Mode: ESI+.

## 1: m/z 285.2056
285.2056: 976 precursor; 217.1433: 348 C11H21O4+; 153.1273: 165 C10H17O+; 135.1166: 311 C10H15+; 107.0853: 149 C8H11+; 97.0646: 149 C6H9O+; 95.0852: 101 C7H11+; 93.0697: 191 C7H9+; 81.0697: 97 C6H9+; 69.0698: 999 C5H9+
Interpretation: The ion is C16H29O4+. Estimated probability 0.99. Retention 6.2 min.

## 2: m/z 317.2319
189.1120: 999 C9H17O4+; 129.1273: 332 C8H17O+; 125.0960: 323 C8H13O+; 111.1168: 218 C8H15+; 107.0855: 75 C8H11+; 97.1012: 346 C7H13+; 83.0854: 132 C6H11+; 73.0648: 94 C4H9O+; 69.0698: 257 C5H9+; 55.0545: 211 C4H7+
Interpretation: C17H33O5+; most likely C17H32O5 as [M+H]+. No structure assigned. Estimated probability 0.99. Retention 6.5 min.

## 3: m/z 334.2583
189.1119: 999 C9H17O4+; 171.1018: 64 C9H15O3+; 129.1272: 307 C8H17O+; 125.0961: 243 C8H13O+; 111.1164: 136 C8H15+; 97.1011: 235 C7H13+; 83.0854: 129 C6H11+; 73.0648: 67 C4H9O+; 69.0699: 163 C5H9+; 55.0544: 134 C4H7+
Interpretation: C17H36NO5+; most likely C17H32O5 as [M+NH4]+. No structure assigned. Estimated probability 0.96. Retention 6.5 min.

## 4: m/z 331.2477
313.2370: 999 C18H33O4+; 245.1741: 403 C13H25O4+; 163.1481: 205 C12H19+; 107.0852: 201 C8H11+; 97.1012: 187 C7H13+; 95.0854: 210 C7H11+; 83.0855: 224 C6H11+; 81.0698: 199 C6H9+; 69.0699: 569 C5H9+; 55.0545: 203 C4H7+
Interpretation: C18H35O5+; most likely C18H34O5 as [M+H]+. No structure assigned. Estimated probability 0.99. Retention 6.8 min.
Ranked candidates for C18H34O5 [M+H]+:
CC(C)(CO)COC(=O)CCCCCCCCCCCC(=O)O (in silico): 0.19
12-(6-hydroxyhexanoyloxy)dodecanoic acid, O=C(O)CCCCCCCCCCCOC(=O)CCCCCO: 0.05
13-(5-hydroxypentoxy)-13-oxotridecanoic acid, O=C(O)CCCCCCCCCCCC(=O)OCCCCCO: 0.04
something else: 0.72

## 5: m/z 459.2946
441.2837: 865 C24H41O7+; 271.1900: 509 C15H27O4+; 257.1743: 487 C14H25O4+; 189.1119: 329 C9H17O4+; 139.1116: 335 C9H15O+; 125.0960: 280 C8H13O+; 121.1010: 290 C9H13+; 97.1011: 470 C7H13+; 69.0698: 999 C5H9+; 55.0544: 307 C4H7+
Interpretation: C24H43O8+; most likely C24H42O8 as [M+H]+. No structure assigned. Likely class: Fatty Acyls. Estimated probability 0.99. Retention 7.0 min.
Ranked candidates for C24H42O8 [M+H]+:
CC(C)(COC(=O)CCCCCCCCC(=O)O)COC(=O)CCCCCCCC(=O)O (in silico): 0.20
something else: 0.80

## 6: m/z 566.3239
566.3238: 251 precursor; 548.3126: 75 C30H47NO6P+; 184.0732: 840 C5H15NO4P+; 124.9998: 326 C2H6O4P+; 104.1069: 999 C5H14NO+; 98.9841: 48 H4O4P+; 86.0963: 599 C5H12N+; 71.0730: 66; 60.0809: 188 C3H10N+
Interpretation: Best ion formula, uncertain: C30H49NO7P+. Estimated probability 0.51. Retention 7.0 min.

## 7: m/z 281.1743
281.1763: 59 precursor; 263.1633: 796 C16H23O3+; 235.1687: 999 C15H23O2+; 193.1222: 979 C12H17O2+; 167.1434: 291 C11H19O+; 115.0388: 86 C5H7O3+; 105.0698: 56 C8H9+; 93.0699: 59 C7H9+; 87.0439: 172 C4H7O2+; 67.0544: 55 C5H7+
Interpretation: C16H25O4+; most likely C16H24O4 as [M+H]+. No structure assigned. Estimated probability 0.99. Retention 7.1 min.
Ranked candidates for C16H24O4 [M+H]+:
CCCCCc1oc(C(=O)CCCC(=O)O)c(C)c1C (in silico): 0.15
something else: 0.85

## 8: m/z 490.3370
455.2996: 999 C25H43O7+; 285.2058: 477 C16H29O4+; 257.1742: 433 C14H25O4+; 217.1436: 181 C11H21O4+; 189.1119: 201 C9H17O4+; 135.1164: 203 C10H15+; 125.0960: 224 C8H13O+; 107.0854: 127 C8H11+; 97.1011: 212 C7H13+; 69.0699: 498 C5H9+
Interpretation: C25H48NO8+; most likely C25H44O8 as [M+NH4]+. No structure assigned. Estimated probability 0.99. Retention 7.2 min.
Ranked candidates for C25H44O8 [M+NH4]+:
CC(C)(COC(=O)CCCCCCCCCC(=O)O)COC(=O)CCCCCCCC(=O)O (in silico): 0.14
CC(C)(COC(=O)CCCCCCCCC(=O)O)COC(=O)CCCCCCCCC(=O)O: 0.07
something else: 0.79

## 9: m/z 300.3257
300.3257: 999 precursor; 282.3145: 25 C19H40N+; 226.1168: 17; 140.0805: 15; 91.0694: 24; 85.1013: 47 C6H13+; 83.0852: 14 C6H11+; 71.0856: 110 C5H11+; 57.0701: 191 C4H9+; 55.0545: 20 C4H7+
Interpretation: C19H42NO+; most likely C19H41NO as [M+H]+. No structure assigned. Likely class: Organonitrogen compounds. Estimated probability 0.95. Retention 7.8 min.
Ranked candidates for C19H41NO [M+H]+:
N-nonadecylhydroxylamine, CCCCCCCCCCCCCCCCCCCNO: 0.16
something else: 0.84

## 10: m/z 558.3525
558.3545: 254 precursor; 499.2790: 399 C24H45NaO7P+; 159.1375: 71 C9H19O2+; 146.9817: 120 C2H5NaO4P+; 133.0860: 119; 104.1068: 999 C5H14NO+; 89.0596: 446; 86.0963: 238 C5H12N+; 59.0493: 475 C3H7O+; 57.0701: 129 C4H9+
Interpretation: Lipid LPC 19:1 (C27H54NO7P, [M+Na]+); chains and positions are not fixed. Another ion of the same compound would help confirm this. Estimated probability 0.92. Retention 8.0 min.

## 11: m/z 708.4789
708.4829: 143 precursor; 184.0732: 999 C5H15NO4P+; 133.0857: 33; 125.0000: 77 C2H6O4P+; 89.0595: 90; 86.0962: 156 C5H12N+; 60.0808: 52 C3H10N+; 59.0493: 72 C3H7O+
Interpretation: The ion is C36H71NO10P+. Likely class: Glycerophospholipids. Estimated probability 0.97. Retention 9.0 min.

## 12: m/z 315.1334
315.1326: 167 precursor; 297.1230: 487 C17H17N2O3+; 269.1273: 101 C16H17N2O2+; 255.1120: 999 C15H15N2O2+; 240.0891: 192 C14H12N2O2+•; 227.1180: 249 C14H15N2O+; 211.0861: 92 C13H11N2O+; 210.0908: 69 C14H12NO+; 199.1231: 111 C13H15N2+; 183.0918: 50 C12H11N2+
Interpretation: C17H19N2O4+; most likely C17H18N2O4 as [M+H]+. No structure assigned. Estimated probability 0.95. Retention 9.2 min.

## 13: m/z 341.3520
341.3520: 717 precursor; 156.1382: 84 C9H18NO+; 130.1589: 999 C8H20N+; 74.0963: 159 C4H12N+; 57.0700: 459 C4H9+
Interpretation: C21H45N2O+; most likely C21H44N2O as [M+H]+. No structure assigned. Likely class: Organic carbonic acids and derivatives. Estimated probability 0.99. Retention 9.2 min.
Ranked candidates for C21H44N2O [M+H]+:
1,1-dibutyl-3-dodecylurea, CCCCCCCCCCCCNC(=O)N(CCCC)CCCC: 0.48
something else: 0.52

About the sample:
Species: Mus musculus
MS platform: Q Exactive
Material: blood serum
Extract: 70% methanol
Genotype: Baat knockout
Title: BAAT knockout mouse metabolome
Tags: Mouse, bile acid, BAAT
